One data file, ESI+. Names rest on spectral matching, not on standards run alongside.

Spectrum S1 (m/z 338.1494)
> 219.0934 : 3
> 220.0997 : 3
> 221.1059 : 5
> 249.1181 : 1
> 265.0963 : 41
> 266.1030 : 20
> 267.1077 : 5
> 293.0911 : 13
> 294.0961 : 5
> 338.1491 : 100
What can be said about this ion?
Formula C19H19N3O3, ion [M+H]+. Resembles Zolpidem carboxylic acid (Cc1ccc2nc(-c3ccc(C(=O)O)cc3)c(CC(=O)N(C)C)n2c1) but not peak for peak; possibly an isomer. (Organoheterocyclic compounds / Azoles). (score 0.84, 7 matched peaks). RT = 2.7 min.
Peak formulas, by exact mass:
- m/z 221.1059 C15H13N2+
- m/z 265.0963 C16H13N2O2+ (loss of C3H7NO)
- m/z 266.1030 C16H14N2O2+•
- m/z 293.0911 C17H13N2O3+ (loss of C2H7N)
- m/z 338.1491 C19H20N3O3+ precursor

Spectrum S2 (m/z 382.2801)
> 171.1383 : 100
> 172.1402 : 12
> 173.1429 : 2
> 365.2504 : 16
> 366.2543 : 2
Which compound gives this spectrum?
C18H40NO7+; most likely C18H36O7 as [M+NH4]+. No structure assigned. Likely class: Fatty Acyls. RT = 5.0 min.
Peak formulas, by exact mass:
- m/z 171.1383 C10H19O2+
- m/z 365.2504 C18H37O7+ (loss of NH3)
Chance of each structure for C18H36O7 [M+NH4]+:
- CCCCCCCC(=O)OCCOCCOCCOCCOCCO: 46%
- none of these: 54%

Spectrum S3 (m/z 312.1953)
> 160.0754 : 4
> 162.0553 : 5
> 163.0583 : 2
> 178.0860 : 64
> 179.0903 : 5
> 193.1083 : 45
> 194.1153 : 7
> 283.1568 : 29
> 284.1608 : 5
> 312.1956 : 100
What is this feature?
C20H26NO2+; most likely C20H25NO2 as [M+H]+. No structure assigned. RT = 3.4 min.
Peak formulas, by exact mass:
- m/z 160.0754 C10H10NO+
- m/z 162.0553 C9H8NO2+
- m/z 178.0860 C10H12NO2+
- m/z 193.1083 C11H15NO2+•
- m/z 283.1568 C18H21NO2+•
- m/z 312.1956 C20H26NO2+ precursor

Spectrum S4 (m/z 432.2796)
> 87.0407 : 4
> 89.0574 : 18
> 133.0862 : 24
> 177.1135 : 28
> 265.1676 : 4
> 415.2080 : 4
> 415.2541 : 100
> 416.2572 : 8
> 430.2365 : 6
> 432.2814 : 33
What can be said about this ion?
Composition C18H42NO10+; not identified further. Likely class: Organooxygen compounds. RT = 2.9 min.
Peak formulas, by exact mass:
- m/z 133.0862 C6H13O3+
- m/z 415.2541 C18H39O10+ (loss of NH3)
- m/z 432.2814 C18H42NO10+ precursor

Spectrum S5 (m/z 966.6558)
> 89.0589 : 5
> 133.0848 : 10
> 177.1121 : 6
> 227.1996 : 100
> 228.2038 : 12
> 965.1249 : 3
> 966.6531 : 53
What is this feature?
C46H96NO19+; most likely C46H92O19 as [M+NH4]+. No structure assigned. RT = 6.3 min.
Peak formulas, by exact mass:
- m/z 89.0589 C4H9O2+
- m/z 133.0848 C6H13O3+
- m/z 227.1996 C14H27O2+
- m/z 966.6531 C46H96NO19+ precursor
Chance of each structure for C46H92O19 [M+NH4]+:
- CCCCCCCCCCCC(=O)OCCOCCOCCOCCOCCOCCOCCOCCOCCOCCOCCOCCOCCOCCOCCOCCOCCO (in silico): 19%
- none of these: 81%

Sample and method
Organism: Homo sapiens
Mass spectrometer: maXis
Preparation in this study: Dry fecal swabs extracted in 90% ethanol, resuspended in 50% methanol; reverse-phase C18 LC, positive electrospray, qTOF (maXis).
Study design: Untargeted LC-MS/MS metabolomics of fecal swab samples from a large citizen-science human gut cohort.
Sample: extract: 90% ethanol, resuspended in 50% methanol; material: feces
Dataset: AmericanGut3K dataset
Keywords: Fecal
